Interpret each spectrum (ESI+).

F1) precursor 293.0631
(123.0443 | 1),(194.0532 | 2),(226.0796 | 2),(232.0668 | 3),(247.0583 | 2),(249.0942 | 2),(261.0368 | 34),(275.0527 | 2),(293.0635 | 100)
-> Composition C12H14NaO7+; not identified further. This ion alone may not settle the call. It comes off at 2.9 min.
Fragment ions: 123.0443 = C7H7O2+ loss of C5H7NaO5 | 247.0583 = C11H12NaO5+ loss of CH2O2 | 261.0368 = C11H10NaO6+ loss of CH4O | 275.0527 = C12H12NaO6+ loss of H2O | 293.0635 = precursor

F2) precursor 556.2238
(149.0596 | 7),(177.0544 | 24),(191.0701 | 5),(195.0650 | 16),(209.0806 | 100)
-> Likely formula C22H34O15 ([M+NH4]+, ion C22H38NO15+). Likely class: Prenol lipids. It comes off at 2.8 min.
Fragment ions: 149.0596 = C9H9O2+ | 177.0544 = C10H9O3+ | 191.0701 = C11H11O3+ | 195.0650 = C10H11O4+ | 209.0806 = C11H13O4+

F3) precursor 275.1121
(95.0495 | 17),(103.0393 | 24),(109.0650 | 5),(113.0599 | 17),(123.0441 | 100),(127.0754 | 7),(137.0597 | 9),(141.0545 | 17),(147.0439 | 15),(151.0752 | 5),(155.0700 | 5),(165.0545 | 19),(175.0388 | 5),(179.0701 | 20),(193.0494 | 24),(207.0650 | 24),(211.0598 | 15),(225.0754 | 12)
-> Likely formula C12H18O7 ([M+H]+, ion C12H19O7+). It comes off at 2.5 min.
Fragment ions: 95.0495 = C6H7O+ loss of C6H12O6 | 103.0393 = C4H7O3+ loss of C8H12O4 | 109.0650 = C7H9O+ loss of C5H10O6 | 113.0599 = C6H9O2+ loss of C6H10O5 | 123.0441 = C7H7O2+ loss of C5H12O5 | 127.0754 = C7H11O2+ loss of C5H8O5 | 137.0597 = C8H9O2+ loss of C4H10O5 | 141.0545 = C7H9O3+ loss of C5H10O4 | 147.0439 = C9H7O2+ loss of C3H12O5 | 151.0752 = C9H11O2+ loss of C3H8O5 | 155.0700 = C8H11O3+ loss of C4H8O4 | 165.0545 = C9H9O3+ loss of C3H10O4 | 175.0388 = C10H7O3+ loss of C2H12O4 | 179.0701 = C10H11O3+ loss of C2H8O4 | 193.0494 = C10H9O4+ loss of C2H10O3 | 207.0650 = C11H11O4+ loss of CH8O3 | 211.0598 = C10H11O5+ loss of C2H8O2 | 225.0754 = C11H13O5+ loss of CH6O2

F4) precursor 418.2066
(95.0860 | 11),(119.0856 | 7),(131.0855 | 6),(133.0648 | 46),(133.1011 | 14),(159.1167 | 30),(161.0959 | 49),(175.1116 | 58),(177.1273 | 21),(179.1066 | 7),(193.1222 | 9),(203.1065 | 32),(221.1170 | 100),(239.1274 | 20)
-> Likely formula C19H28O9 ([M+NH4]+, ion C19H32NO9+). It comes off at 3.2 min.
Fragment ions: 95.0860 = C7H11+ | 119.0856 = C9H11+ | 131.0855 = C10H11+ | 133.0648 = C9H9O+ | 133.1011 = C10H13+ | 159.1167 = C12H15+ | 161.0959 = C11H13O+ | 175.1116 = C12H15O+ | 177.1273 = C12H17O+ | 179.1066 = C11H15O2+ | 193.1222 = C12H17O2+ | 203.1065 = C13H15O2+ | 221.1170 = C13H17O3+ loss of C6H15NO6 | 239.1274 = C13H19O4+ loss of C6H13NO5

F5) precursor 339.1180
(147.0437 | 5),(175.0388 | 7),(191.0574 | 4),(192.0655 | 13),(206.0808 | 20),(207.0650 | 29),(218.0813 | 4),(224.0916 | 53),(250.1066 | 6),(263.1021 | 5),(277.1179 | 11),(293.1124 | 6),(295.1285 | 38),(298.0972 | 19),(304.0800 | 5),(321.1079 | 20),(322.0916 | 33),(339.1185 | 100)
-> Composition C15H19N2O7+; not identified further. Likely class: Carboxylic acids and derivatives. It comes off at 2.6 min.
Fragment ions: 147.0437 = C9H7O2+ loss of C6H12N2O5 | 175.0388 = C10H7O3+ loss of C5H12N2O4 | 192.0655 = C10H10NO3+ loss of C5H9NO4 | 206.0808 = C11H12NO3+ loss of C4H7NO4 | 207.0650 = C11H11O4+ loss of C4H8N2O3 | 218.0813 = C12H12NO3+ loss of C3H7NO4 | 224.0916 = C11H14NO4+ loss of C4H5NO3 | 277.1179 = C14H17N2O4+ loss of CH2O3 | 295.1285 = C14H19N2O5+ loss of CO2 | 321.1079 = C15H17N2O6+ loss of H2O | 339.1185 = precursor

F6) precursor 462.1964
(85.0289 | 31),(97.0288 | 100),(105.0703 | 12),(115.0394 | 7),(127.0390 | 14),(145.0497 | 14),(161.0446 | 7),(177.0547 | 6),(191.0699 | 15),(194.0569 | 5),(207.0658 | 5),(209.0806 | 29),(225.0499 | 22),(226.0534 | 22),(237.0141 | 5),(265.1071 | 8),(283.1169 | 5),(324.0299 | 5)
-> Likely formula C20H28O11 ([M+NH4]+, ion C20H32NO11+). It comes off at 3.2 min.
Fragment ions: 85.0289 = C4H5O2+ | 97.0288 = C5H5O2+ | 105.0703 = C8H9+ | 115.0394 = C5H7O3+ | 127.0390 = C6H7O3+ | 145.0497 = C6H9O4+ | 161.0446 = C6H9O5+ | 177.0547 = C10H9O3+ | 191.0699 = C11H11O3+ | 207.0658 = C11H11O4+ | 209.0806 = C11H13O4+ | 265.1071 = C14H17O5+ loss of C6H15NO6

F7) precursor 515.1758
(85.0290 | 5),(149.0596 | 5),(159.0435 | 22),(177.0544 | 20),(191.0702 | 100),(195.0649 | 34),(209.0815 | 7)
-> Composition C23H31O13+; not identified further. It comes off at 2.9 min.
Fragment ions: 85.0290 = C4H5O2+ | 149.0596 = C9H9O2+ | 159.0435 = C10H7O2+ | 177.0544 = C10H9O3+ | 191.0702 = C11H11O3+ | 195.0649 = C10H11O4+ | 209.0815 = C11H13O4+

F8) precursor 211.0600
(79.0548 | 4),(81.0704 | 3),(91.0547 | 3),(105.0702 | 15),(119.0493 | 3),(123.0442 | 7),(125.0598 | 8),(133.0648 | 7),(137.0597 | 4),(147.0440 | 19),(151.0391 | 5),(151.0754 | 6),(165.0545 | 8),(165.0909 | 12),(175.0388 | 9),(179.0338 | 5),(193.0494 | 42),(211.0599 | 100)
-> Composition C10H11O5+; not identified further. It comes off at 3.1 min.
Fragment ions: 79.0548 = C6H7+ loss of C4H4O5 | 81.0704 = C6H9+ loss of C4H2O5 | 91.0547 = C7H7+ loss of C3H4O5 | 105.0702 = C8H9+ loss of C2H2O5 | 119.0493 = C8H7O+ loss of C2H4O4 | 123.0442 = C7H7O2+ loss of C3H4O3 | 125.0598 = C7H9O2+ loss of C3H2O3 | 133.0648 = C9H9O+ loss of CH2O4 | 137.0597 = C8H9O2+ loss of C2H2O3 | 147.0440 = C9H7O2+ loss of CH2O2 + H2O | 151.0391 = C8H7O3+ loss of C2H4O2 | 165.0545 = C9H9O3+ loss of CH2O2 | 175.0388 = C10H7O3+ loss of 2 H2O | 179.0338 = C9H7O4+ loss of CH4O | 193.0494 = C10H9O4+ loss of H2O | 211.0599 = precursor

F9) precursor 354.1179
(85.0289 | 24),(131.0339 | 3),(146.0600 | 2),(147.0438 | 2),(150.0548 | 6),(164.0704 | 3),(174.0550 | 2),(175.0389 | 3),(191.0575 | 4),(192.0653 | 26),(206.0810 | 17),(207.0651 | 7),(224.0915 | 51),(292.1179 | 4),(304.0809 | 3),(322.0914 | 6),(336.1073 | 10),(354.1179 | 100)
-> Composition C16H20NO8+; not identified further. It comes off at 3.1 min.
Fragment ions: 85.0289 = C4H5O2+ | 131.0339 = C5H7O4+ | 146.0600 = C9H8NO+ | 147.0438 = C9H7O2+ | 150.0548 = C8H8NO2+ | 164.0704 = C9H10NO2+ loss of C7H10O6 | 174.0550 = C10H8NO2+ loss of C6H12O6 | 175.0389 = C10H7O3+ loss of C6H13NO5 | 192.0653 = C10H10NO3+ loss of C6H10O5 | 206.0810 = C11H12NO3+ loss of C5H8O5 | 207.0651 = C11H11O4+ loss of C5H9NO4 | 224.0915 = C11H14NO4+ loss of C5H6O4 | 292.1179 = C15H18NO5+ loss of CH2O3 | 354.1179 = precursor

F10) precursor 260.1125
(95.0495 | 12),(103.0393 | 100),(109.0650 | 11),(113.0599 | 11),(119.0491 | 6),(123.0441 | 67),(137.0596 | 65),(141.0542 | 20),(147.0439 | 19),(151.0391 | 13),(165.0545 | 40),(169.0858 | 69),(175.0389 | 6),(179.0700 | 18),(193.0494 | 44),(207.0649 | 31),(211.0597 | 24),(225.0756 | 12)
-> Likely formula C11H14O6 ([M+NH4]+, ion C11H18NO6+). It comes off at 3.0 min.
Fragment ions: 95.0495 = C6H7O+ loss of C5H11NO5 | 103.0393 = C4H7O3+ loss of C7H11NO3 | 109.0650 = C7H9O+ loss of C4H9NO5 | 113.0599 = C6H9O2+ loss of C5H9NO4 | 119.0491 = C8H7O+ loss of C3H11NO5 | 123.0441 = C7H7O2+ loss of C4H11NO4 | 137.0596 = C8H9O2+ loss of C3H9NO4 | 141.0542 = C7H9O3+ loss of C4H9NO3 | 147.0439 = C9H7O2+ loss of C2H11NO4 | 151.0391 = C8H7O3+ loss of C3H11NO3 | 165.0545 = C9H9O3+ loss of C2H9NO3 | 169.0858 = C9H13O3+ loss of C2H5NO3 | 175.0389 = C10H7O3+ loss of CH11NO3 | 179.0700 = C10H11O3+ loss of CH7NO3 | 193.0494 = C10H9O4+ loss of CH9NO2 | 207.0649 = C11H11O4+ loss of 2 H2O + NH3 | 211.0597 = C10H11O5+ loss of CH7NO | 225.0756 = C11H13O5+ loss of H2O + NH3

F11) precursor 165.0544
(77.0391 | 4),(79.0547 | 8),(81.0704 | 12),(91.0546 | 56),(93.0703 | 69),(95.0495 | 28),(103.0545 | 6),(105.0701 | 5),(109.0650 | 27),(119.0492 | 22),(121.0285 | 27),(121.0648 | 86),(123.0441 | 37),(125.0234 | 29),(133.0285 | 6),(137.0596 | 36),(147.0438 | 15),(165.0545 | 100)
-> Composition C9H9O3+; not identified further. May be an in-source fragment. It comes off at 2.8 min.
Fragment ions: 77.0391 = C6H5+ loss of C3H4O3 | 79.0547 = C6H7+ loss of C3H2O3 | 81.0704 = C6H9+ loss of C3O3 | 91.0546 = C7H7+ loss of C2H2O3 | 93.0703 = C7H9+ loss of C2O3 | 95.0495 = C6H7O+ loss of C3H2O2 | 103.0545 = C8H7+ loss of CH2O3 | 109.0650 = C7H9O+ loss of C2O2 | 119.0492 = C8H7O+ loss of CH2O2 | 121.0285 = C7H5O2+ loss of C2H4O | 121.0648 = C8H9O+ loss of CO2 | 123.0441 = C7H7O2+ loss of C2H2O | 125.0234 = C6H5O3+ loss of C3H4 | 133.0285 = C8H5O2+ loss of CH4O | 137.0596 = C8H9O2+ loss of CO | 147.0438 = C9H7O2+ loss of H2O | 165.0545 = precursor

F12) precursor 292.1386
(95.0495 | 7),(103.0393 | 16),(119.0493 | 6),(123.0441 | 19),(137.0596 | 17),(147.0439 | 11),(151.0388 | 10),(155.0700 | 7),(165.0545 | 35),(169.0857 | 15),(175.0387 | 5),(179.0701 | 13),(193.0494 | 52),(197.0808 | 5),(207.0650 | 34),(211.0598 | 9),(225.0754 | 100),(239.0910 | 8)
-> Likely formula C12H18O7 ([M+NH4]+, ion C12H22NO7+). It comes off at 2.7 min.
Fragment ions: 95.0495 = C6H7O+ loss of C6H15NO6 | 103.0393 = C4H7O3+ loss of C8H15NO4 | 119.0493 = C8H7O+ loss of C4H15NO6 | 123.0441 = C7H7O2+ loss of C5H15NO5 | 137.0596 = C8H9O2+ loss of C4H13NO5 | 147.0439 = C9H7O2+ loss of C3H15NO5 | 151.0388 = C8H7O3+ loss of C4H15NO4 | 155.0700 = C8H11O3+ loss of C4H11NO4 | 165.0545 = C9H9O3+ loss of C3H13NO4 | 169.0857 = C9H13O3+ loss of C3H9NO4 | 175.0387 = C10H7O3+ loss of C2H15NO4 | 179.0701 = C10H11O3+ loss of C2H11NO4 | 193.0494 = C10H9O4+ loss of C2H13NO3 | 197.0808 = C10H13O4+ loss of C2H9NO3 | 207.0650 = C11H11O4+ loss of CH11NO3 | 211.0598 = C10H11O5+ loss of C2H11NO2 | 225.0754 = C11H13O5+ loss of CH9NO2 | 239.0910 = C12H15O5+ loss of 2 H2O + NH3
Ranked candidates for C12H18O7 [M+NH4]+: COC(=O)C1C(OC)OC(O)C2C(C)OC(=O)CC12, p=10% | other, p=90%

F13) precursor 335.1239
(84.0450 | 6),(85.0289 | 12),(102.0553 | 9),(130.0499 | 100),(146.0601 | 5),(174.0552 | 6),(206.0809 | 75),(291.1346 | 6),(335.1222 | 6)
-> Likely formula C16H18N2O6 ([M+H]+, ion C16H19N2O6+). It comes off at 2.8 min.
Fragment ions: 84.0450 = C4H6NO+ | 85.0289 = C4H5O2+ | 102.0553 = C4H8NO2+ | 130.0499 = C5H8NO3+ | 146.0601 = C9H8NO+ loss of C7H11NO5 | 174.0552 = C10H8NO2+ loss of C6H11NO4 | 206.0809 = C11H12NO3+ loss of C5H7NO3 | 291.1346 = C15H19N2O4+ loss of CO2 | 335.1222 = precursor

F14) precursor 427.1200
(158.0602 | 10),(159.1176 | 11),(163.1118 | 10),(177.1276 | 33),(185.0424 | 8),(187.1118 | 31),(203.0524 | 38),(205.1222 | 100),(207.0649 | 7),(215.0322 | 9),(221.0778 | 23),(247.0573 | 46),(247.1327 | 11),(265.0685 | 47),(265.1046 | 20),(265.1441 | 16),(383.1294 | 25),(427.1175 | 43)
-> Likely formula C17H24O11 ([M+Na]+, ion C17H24NaO11+). It comes off at 3.1 min.
Fragment ions: 159.1176 = C12H15+ | 163.1118 = C11H15O+ | 177.1276 = C12H17O+ | 185.0424 = C6H10NaO5+ | 187.1118 = C13H15O+ | 203.0524 = C6H12NaO6+ | 205.1222 = C13H17O2+ | 207.0649 = C11H11O4+ | 215.0322 = C10H8NaO4+ | 247.0573 = C11H12NaO5+ loss of C6H12O6 | 247.1327 = C15H19O3+ loss of C2H5NaO8 | 265.0685 = C11H14NaO6+ loss of C6H10O5 | 265.1046 = C12H18NaO5+ loss of C5H6O6 | 265.1441 = C15H21O4+ loss of C2H3NaO7 | 427.1175 = precursor

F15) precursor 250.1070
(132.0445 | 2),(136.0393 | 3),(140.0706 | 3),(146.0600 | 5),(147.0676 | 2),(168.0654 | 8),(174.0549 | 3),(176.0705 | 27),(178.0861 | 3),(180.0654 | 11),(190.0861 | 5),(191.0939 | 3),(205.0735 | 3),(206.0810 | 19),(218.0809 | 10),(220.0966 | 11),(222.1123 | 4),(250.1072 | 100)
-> Composition C13H16NO4+; not identified further. It comes off at 2.9 min.
Fragment ions: 132.0445 = C8H6NO+ loss of C5H10O3 | 136.0393 = C7H6NO2+ loss of C6H10O2 | 140.0706 = C7H10NO2+ loss of C6H6O2 | 146.0600 = C9H8NO+ loss of C4H8O3 | 168.0654 = C8H10NO3+ loss of C5H6O | 174.0549 = C10H8NO2+ loss of C3H8O2 | 176.0705 = C10H10NO2+ loss of C3H6O2 | 178.0861 = C10H12NO2+ loss of C3H4O2 | 180.0654 = C9H10NO3+ loss of C4H6O | 190.0861 = C11H12NO2+ loss of C2H4O2 | 205.0735 = C11H11NO3+• | 206.0810 = C11H12NO3+ loss of C2H4O | 218.0809 = C12H12NO3+ loss of CH4O | 220.0966 = C12H14NO3+ loss of CH2O | 222.1123 = C12H16NO3+ loss of CO | 250.1072 = precursor

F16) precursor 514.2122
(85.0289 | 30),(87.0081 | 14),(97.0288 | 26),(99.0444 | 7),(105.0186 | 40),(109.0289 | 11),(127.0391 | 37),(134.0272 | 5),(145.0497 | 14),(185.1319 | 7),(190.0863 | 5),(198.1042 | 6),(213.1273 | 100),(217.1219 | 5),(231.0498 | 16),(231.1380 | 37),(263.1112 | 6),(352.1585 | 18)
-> Likely formula C20H32O14 ([M+NH4]+, ion C20H36NO14+). It comes off at 3.1 min.
Fragment ions: 85.0289 = C4H5O2+ | 87.0081 = C3H3O3+ | 97.0288 = C5H5O2+ | 99.0444 = C5H7O2+ | 105.0186 = C3H5O4+ | 109.0289 = C6H5O2+ | 127.0391 = C6H7O3+ | 145.0497 = C6H9O4+ | 185.1319 = C14H17+ | 190.0863 = C11H12NO2+ | 213.1273 = C15H17O+ | 217.1219 = C14H17O2+ | 231.0498 = C9H11O7+ | 231.1380 = C15H19O2+

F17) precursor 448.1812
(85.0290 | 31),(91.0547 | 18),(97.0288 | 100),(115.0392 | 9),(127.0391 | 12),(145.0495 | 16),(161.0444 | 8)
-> Likely formula C19H26O11 ([M+NH4]+, ion C19H30NO11+). Likely class: Organooxygen compounds. It comes off at 3.0 min.
Fragment ions: 85.0290 = C4H5O2+ | 91.0547 = C7H7+ | 97.0288 = C5H5O2+ | 115.0392 = C5H7O3+ | 127.0391 = C6H7O3+ | 145.0495 = C6H9O4+ | 161.0444 = C6H9O5+

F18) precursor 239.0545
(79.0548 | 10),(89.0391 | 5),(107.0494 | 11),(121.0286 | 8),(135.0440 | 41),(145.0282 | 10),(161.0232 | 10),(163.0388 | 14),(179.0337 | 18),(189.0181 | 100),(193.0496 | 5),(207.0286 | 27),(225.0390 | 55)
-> Likely formula C11H10O6 ([M+H]+, ion C11H11O6+). It comes off at 2.5 min.
Fragment ions: 79.0548 = C6H7+ loss of C5H4O6 | 89.0391 = C7H5+ loss of C4H6O6 | 107.0494 = C7H7O+ loss of C4H4O5 | 121.0286 = C7H5O2+ loss of C4H6O4 | 135.0440 = C8H7O2+ loss of C3H4O4 | 145.0282 = C9H5O2+ loss of C2H6O4 | 161.0232 = C9H5O3+ loss of C2H6O3 | 163.0388 = C9H7O3+ loss of C2H4O3 | 179.0337 = C9H7O4+ loss of C2H4O2 | 193.0496 = C10H9O4+ loss of CH2O2 | 207.0286 = C10H7O5+ loss of CH4O | 225.0390 = C10H9O6+ loss of CH2
Ranked candidates for C11H10O6 [M+H]+: COC(=O)C1=CC2C(=O)OC1C1OC(=O)CC21, p=26% | COC(=O)C1=CC2OC(=O)C1C1CC(=O)OC21, p=7% | COC12OC3C4OC(=O)C1C4C1C3OC(=O)C12, p=7% | other, p=60%

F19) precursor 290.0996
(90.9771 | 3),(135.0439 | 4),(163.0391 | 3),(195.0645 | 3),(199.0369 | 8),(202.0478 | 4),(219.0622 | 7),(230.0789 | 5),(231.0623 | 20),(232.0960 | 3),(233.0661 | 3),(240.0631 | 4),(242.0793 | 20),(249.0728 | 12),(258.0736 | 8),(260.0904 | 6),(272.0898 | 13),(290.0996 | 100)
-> Composition C13H17NNaO5+; not identified further. This ion alone may not settle the call. It comes off at 2.9 min.
Fragment ions: 135.0439 = C8H7O2+ loss of C5H10NNaO3 | 163.0391 = C9H7O3+ loss of C4H10NNaO2 | 199.0369 = C10H8NaO3+ loss of C3H9NO2 | 202.0478 = C9H9NNaO3+ loss of C4H8O2 | 230.0789 = C11H13NNaO3+ loss of C2H4O2 | 231.0623 = C11H12NaO4+ loss of C2H5NO | 242.0793 = C12H13NNaO3+ loss of CH4O2 | 258.0736 = C12H13NNaO4+ loss of CH4O | 260.0904 = C12H15NNaO4+ loss of CH2O | 272.0898 = C13H15NNaO4+ loss of H2O | 290.0996 = precursor

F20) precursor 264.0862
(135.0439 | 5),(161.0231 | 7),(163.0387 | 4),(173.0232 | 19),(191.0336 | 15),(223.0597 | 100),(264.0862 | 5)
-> Composition C13H14NO5+; not identified further. This ion alone may not settle the call. It comes off at 3.3 min.
Fragment ions: 135.0439 = C8H7O2+ loss of C5H7NO3 | 161.0231 = C9H5O3+ loss of C4H9NO2 | 163.0387 = C9H7O3+ loss of C4H7NO2 | 191.0336 = C10H7O4+ loss of C3H7NO | 223.0597 = C11H11O5+ loss of C2H3N | 264.0862 = precursor

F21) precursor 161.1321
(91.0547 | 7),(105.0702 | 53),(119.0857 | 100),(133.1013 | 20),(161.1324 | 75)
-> Composition C12H17+; not identified further. It comes off at 3.2 min.
Fragment ions: 91.0547 = C7H7+ loss of C5H10 | 105.0702 = C8H9+ loss of C4H8 | 119.0857 = C9H11+ loss of C3H6 | 133.1013 = C10H13+ loss of C2H4 | 161.1324 = precursor
Ranked candidates for C12H18O [M+H-H2O]+: 1-ethenyl-2-methyl-5-prop-1-en-2-ylcyclohex-2-en-1-ol, C=CC1(O)CC(C(=C)C)CC=C1C, p=13% | CC1(C)C2CC=C(C3(O)CC3)C1C2, p=7% | 3-(6,6-dimethyl-2-bicyclo[3.1.1]hept-2-enyl)prop-2-en-1-ol, CC1(C)C2CC=C(C=CCO)C1C2, p=4% | 4,7-dimethyl-2,3,4,4a,5,6-hexahydronaphthalen-2-ol, CC1=CC2=CC(O)CC(C)C2CC1, p=3% | other, p=73%

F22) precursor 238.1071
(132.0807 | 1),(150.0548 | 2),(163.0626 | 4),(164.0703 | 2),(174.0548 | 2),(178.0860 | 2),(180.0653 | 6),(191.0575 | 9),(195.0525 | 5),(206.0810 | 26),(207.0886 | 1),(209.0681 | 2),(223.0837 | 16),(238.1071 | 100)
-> Composition C12H16NO4+; not identified further. It comes off at 3.2 min.
Fragment ions: 132.0807 = C9H10N+ loss of C3H6O4 | 150.0548 = C8H8NO2+ loss of C4H8O2 | 163.0626 = C9H9NO2+• | 164.0703 = C9H10NO2+ loss of C3H6O2 | 174.0548 = C10H8NO2+ loss of C2H8O2 | 178.0860 = C10H12NO2+ loss of C2H4O2 | 180.0653 = C9H10NO3+ loss of C3H6O | 191.0575 = C10H9NO3+• | 195.0525 = C9H9NO4+• | 206.0810 = C11H12NO3+ loss of CH4O | 223.0837 = C11H13NO4+• | 238.1071 = precursor

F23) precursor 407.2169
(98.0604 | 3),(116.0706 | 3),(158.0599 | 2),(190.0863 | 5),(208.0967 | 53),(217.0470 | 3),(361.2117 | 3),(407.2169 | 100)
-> Ion C21H31N2O6+; neutral C21H30N2O6, RDBE 8; structure open. It comes off at 3.1 min.
Fragment ions: 98.0604 = C5H8NO+ | 116.0706 = C5H10NO2+ | 158.0599 = C10H8NO+ | 190.0863 = C11H12NO2+ | 208.0967 = C11H14NO3+ loss of C10H17NO3 | 407.2169 = precursor

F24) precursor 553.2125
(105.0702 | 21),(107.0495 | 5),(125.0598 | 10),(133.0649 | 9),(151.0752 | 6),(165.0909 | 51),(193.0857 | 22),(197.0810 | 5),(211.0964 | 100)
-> Tentative composition C23H37O15+. It comes off at 3.2 min.
Fragment ions: 105.0702 = C8H9+ | 107.0495 = C7H7O+ | 125.0598 = C7H9O2+ | 133.0649 = C9H9O+ | 151.0752 = C9H11O2+ | 165.0909 = C10H13O2+ | 193.0857 = C11H13O3+ | 197.0810 = C10H13O4+ | 211.0964 = C11H15O4+

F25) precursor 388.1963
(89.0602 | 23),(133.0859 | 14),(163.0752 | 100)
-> Tentative composition C18H30NO8+. This ion alone may not settle the call. It comes off at 3.0 min.
Fragment ions: 89.0602 = C4H9O2+ | 133.0859 = C6H13O3+ | 163.0752 = C10H11O2+

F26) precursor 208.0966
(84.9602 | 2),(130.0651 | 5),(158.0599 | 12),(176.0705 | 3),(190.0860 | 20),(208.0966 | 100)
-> Composition C11H14NO3+; not identified further. It comes off at 2.7 min.
Fragment ions: 130.0651 = C9H8N+ loss of C2H6O3 | 158.0599 = C10H8NO+ loss of CH6O2 | 176.0705 = C10H10NO2+ loss of CH4O | 190.0860 = C11H12NO2+ loss of H2O | 208.0966 = precursor

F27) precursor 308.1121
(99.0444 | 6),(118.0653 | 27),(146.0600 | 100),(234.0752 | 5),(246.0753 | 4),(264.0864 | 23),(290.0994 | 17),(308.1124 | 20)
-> Likely formula C15H17NO6 ([M+H]+, ion C15H18NO6+). It comes off at 3.0 min.
Fragment ions: 99.0444 = C5H7O2+ | 118.0653 = C8H8N+ loss of C7H10O6 | 146.0600 = C9H8NO+ loss of C6H10O5 | 264.0864 = C13H14NO5+ loss of C2H4O | 308.1124 = precursor
Ranked candidates for C15H17NO6 [M+H]+: 1-(1-b-Glucopyranosyl)-1H-indole-3-carbaldehyde, O=Cc1cn(C2OC(CO)C(O)C(O)C2O)c2ccccc12, p=49% | beta-glucosyl-8-hydroxyquinoline, OCC1OC(Oc2cccc3cccnc23)C(O)C(O)C1O, p=5% | other, p=46%

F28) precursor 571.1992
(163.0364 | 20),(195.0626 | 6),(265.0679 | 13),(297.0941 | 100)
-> Composition C24H36NaO14+; not identified further. It comes off at 2.7 min.
Fragment ions: 163.0364 = C7H8NaO3+ | 195.0626 = C8H12NaO4+ | 265.0679 = C11H14NaO6+ | 297.0941 = C12H18NaO7+

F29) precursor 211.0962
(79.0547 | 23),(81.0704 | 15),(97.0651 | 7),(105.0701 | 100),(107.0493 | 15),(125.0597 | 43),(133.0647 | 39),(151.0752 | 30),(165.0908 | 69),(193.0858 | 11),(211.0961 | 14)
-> Composition C11H15O4+; not identified further. It comes off at 3.2 min.
Fragment ions: 79.0547 = C6H7+ loss of C5H8O4 | 81.0704 = C6H9+ loss of C5H6O4 | 97.0651 = C6H9O+ loss of C5H6O3 | 105.0701 = C8H9+ loss of C3H6O4 | 107.0493 = C7H7O+ loss of C4H8O3 | 125.0597 = C7H9O2+ loss of C4H6O2 | 133.0647 = C9H9O+ loss of C2H6O3 | 151.0752 = C9H11O2+ loss of C2H4O2 | 165.0908 = C10H13O2+ loss of CH2O2 | 193.0858 = C11H13O3+ loss of H2O | 211.0961 = precursor
Ranked candidates for C11H14O4 [M+H]+: COC(=O)C1CC=CC2(C)COC(=O)C12, p=4% | COC(=O)C1CC=CC2C(C)OC(=O)C12, p=3% | COC(=O)C1COC(=O)C2=C(C)CCC21 (in silico), p=3% | other, p=90%

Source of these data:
Organism or sample type: Stachytarpheta cayennensis
MS platform: Q Exactive
Preparation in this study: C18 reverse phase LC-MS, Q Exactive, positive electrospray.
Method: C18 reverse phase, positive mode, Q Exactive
Latitude and longitude as deposited: 21.64 N, 158.06 W
Extract: methanol-water (4:1)
Material: plant
Title: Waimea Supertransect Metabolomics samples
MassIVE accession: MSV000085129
